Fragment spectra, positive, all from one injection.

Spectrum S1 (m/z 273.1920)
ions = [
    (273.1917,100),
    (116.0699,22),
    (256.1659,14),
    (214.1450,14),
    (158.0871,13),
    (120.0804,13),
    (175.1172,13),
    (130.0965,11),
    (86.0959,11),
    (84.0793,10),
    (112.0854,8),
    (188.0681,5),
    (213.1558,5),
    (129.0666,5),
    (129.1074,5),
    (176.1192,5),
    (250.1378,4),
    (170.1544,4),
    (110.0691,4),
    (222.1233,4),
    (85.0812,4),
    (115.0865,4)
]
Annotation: Ion C12H25N4O3+, likely [M+H]+ of C12H24N4O3; structure open. Confidence 0.94. Retention time: 2.1 min.
Possible structures for C12H24N4O3 [M+H]+ (probability): 0.08 Arg-C6:0, CCCCCC(=O)NC(CCCNC(=N)N)C(=O)O (in silico); 0.05 CC(C)CCC(=O)NC(CCCNC(=N)N)C(=O)O (in silico); 0.87 other

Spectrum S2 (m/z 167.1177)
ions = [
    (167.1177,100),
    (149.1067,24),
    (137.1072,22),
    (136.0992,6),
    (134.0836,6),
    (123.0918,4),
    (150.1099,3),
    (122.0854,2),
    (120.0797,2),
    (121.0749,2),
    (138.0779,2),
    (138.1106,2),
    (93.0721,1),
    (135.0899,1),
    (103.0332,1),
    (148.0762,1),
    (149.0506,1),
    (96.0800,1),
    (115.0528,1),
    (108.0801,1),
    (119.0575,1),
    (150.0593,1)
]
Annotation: Fragments: 149.1067 C9H13N2+, 137.1072 C8H13N2+, 123.0918 C7H11N2+. Ion C9H15N2O+, likely [M+H]+ of C9H14N2O; structure open. Likely class: Diazines. Confidence 0.96. Retention time: 2.4 min.
Possible structures for C9H14N2O [M+H]+ (probability): 0.18 2-(3,5,6-trimethylpyrazin-2-yl)ethanol, Cc1nc(C)c(CCO)nc1C; 0.82 other

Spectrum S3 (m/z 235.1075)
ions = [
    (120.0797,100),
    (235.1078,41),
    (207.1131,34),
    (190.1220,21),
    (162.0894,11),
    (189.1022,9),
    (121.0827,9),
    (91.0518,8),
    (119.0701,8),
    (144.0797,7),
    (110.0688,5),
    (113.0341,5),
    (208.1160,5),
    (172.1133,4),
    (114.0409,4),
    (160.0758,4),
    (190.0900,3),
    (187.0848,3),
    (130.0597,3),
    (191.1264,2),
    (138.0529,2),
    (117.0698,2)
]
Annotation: Fragments: 207.1131 C11H15N2O2+, 189.1022 C11H13N2O+, 162.0894 C10H12NO+, 144.0797 C10H10N+, 120.0797 C8H10N+, 119.0701 C5H11O3+. The ion is C12H15N2O3+. Confidence 1.00. Retention time: 1.0 min.

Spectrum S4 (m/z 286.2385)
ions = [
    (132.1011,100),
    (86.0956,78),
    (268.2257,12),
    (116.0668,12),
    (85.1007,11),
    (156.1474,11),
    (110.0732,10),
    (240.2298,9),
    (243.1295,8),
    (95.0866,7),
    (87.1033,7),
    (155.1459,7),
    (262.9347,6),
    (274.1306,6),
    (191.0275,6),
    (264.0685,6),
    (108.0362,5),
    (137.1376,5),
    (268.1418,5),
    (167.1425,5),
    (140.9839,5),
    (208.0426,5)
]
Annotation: Formula C16H31NO3, ion [M+H]+. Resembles Leu-C10:0 (CCCCCCCCCC(=O)NC(CC(C)C)C(=O)O) but not peak for peak; possibly an isomer. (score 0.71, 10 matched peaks). Retention time: 4.6 min.

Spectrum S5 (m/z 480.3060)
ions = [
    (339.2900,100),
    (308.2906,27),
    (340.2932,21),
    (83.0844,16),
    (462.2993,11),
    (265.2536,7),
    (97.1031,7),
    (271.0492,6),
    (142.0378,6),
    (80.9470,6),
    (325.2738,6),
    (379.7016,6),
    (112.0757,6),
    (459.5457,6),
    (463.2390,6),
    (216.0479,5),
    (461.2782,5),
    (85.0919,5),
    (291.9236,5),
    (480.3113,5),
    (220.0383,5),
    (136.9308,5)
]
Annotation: Fragment formulas: 462.2993 C23H45NO6P+, 339.2900 C21H39O3+, 83.0844 C6H11+. [M+H]+ of LPE 18:1, C23H46NO7P (rule-based lipid annotation). The chain is known only by its carbons and double bonds. Retention time: 4.9 min.

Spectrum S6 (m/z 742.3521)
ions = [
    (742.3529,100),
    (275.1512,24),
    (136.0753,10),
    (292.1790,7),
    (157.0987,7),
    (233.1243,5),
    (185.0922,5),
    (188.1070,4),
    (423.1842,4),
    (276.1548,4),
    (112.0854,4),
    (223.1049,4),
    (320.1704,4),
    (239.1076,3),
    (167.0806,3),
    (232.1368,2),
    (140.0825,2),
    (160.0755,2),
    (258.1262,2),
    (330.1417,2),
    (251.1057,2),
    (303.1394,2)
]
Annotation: Fragment formulas: 185.0922 C8H13N2O3+, 136.0753 C8H10NO+. Ion C34H48N9O10+, likely [M+H]+ of C34H47N9O10; structure open. Confidence 0.95. Retention time: 1.9 min.
Possible structures for C34H47N9O10 [M+H]+ (probability): 0.16 NC(N)=NCCCC(N)C(=O)NC(Cc1ccc(O)cc1)C(=O)N1CCCC1C(=O)NC(CO)C(=O)NC(Cc1ccc(O)cc1)C(=O)NCC(=O)O; 0.84 other

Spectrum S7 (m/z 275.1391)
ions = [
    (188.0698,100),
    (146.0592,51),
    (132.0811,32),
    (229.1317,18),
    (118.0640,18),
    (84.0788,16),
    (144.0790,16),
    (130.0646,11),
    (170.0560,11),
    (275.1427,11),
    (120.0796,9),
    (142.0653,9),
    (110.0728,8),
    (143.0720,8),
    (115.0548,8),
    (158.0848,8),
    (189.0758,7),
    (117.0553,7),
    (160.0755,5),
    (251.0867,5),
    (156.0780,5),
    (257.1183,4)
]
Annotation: Peaks explained: 229.1317 C14H17N2O+, 188.0698 C11H10NO2+, 146.0592 C9H8NO+, 144.0790 C10H10N+, 132.0811 C9H10N+, 118.0640 C8H8N+. Ion C15H19N2O3+, likely [M+H]+ of C15H18N2O3; structure open. Confidence 0.94. Retention time: 1.8 min.
Possible structures for C15H18N2O3 [M+H]+ (probability): 0.09 CC(=O)C(C)NC(Cc1c[nH]c2ccccc12)C(=O)O (in silico); 0.08 3-(1H-indol-3-yl)-2-(2-methylpropanamido)propanoic acid, CC(C)C(=O)NC(Cc1c[nH]c2ccccc12)C(=O)O; 0.83 other

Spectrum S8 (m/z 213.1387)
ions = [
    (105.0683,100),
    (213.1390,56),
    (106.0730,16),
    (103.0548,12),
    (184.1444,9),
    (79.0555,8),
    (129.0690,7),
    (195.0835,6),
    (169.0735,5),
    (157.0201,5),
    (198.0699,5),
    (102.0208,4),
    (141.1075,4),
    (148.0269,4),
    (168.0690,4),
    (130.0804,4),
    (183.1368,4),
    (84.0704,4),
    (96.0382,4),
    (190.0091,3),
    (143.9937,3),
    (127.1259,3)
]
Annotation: Fragment formulas: 105.0683 C8H9+, 103.0548 C8H7+, 79.0555 C6H7+. Ion C14H17N2+, likely [M+H]+ of C14H16N2; structure open. Confidence 0.93. Retention time: 2.0 min.

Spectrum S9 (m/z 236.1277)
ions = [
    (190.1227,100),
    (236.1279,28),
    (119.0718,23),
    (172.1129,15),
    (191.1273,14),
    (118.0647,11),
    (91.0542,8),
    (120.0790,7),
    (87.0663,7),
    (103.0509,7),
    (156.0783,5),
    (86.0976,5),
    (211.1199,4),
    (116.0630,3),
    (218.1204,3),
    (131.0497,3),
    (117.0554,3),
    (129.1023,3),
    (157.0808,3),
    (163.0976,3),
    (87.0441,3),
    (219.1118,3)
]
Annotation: Fragment formulas: 190.1227 C12H16NO+, 172.1129 C12H14N+, 120.0790 C8H10N+, 118.0647 C8H8N+, 91.0542 C7H7+, 86.0976 C5H12N+. Ion C13H18NO3+, likely [M+H]+ of C13H17NO3; structure open. Likely class: Carboxylic acids and derivatives. Confidence 0.94. Retention time: 1.0 min.
Possible structures for C13H17NO3 [M+H]+ (probability): 0.19 CC(=O)C(C)NC(Cc1ccccc1)C(=O)O (in silico); 0.81 other

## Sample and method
Source: Klebsiella pneumoniae
Instrument: maXis 4G
Run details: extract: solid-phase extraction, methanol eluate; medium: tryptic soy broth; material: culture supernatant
Study: AMG Bloom Attack
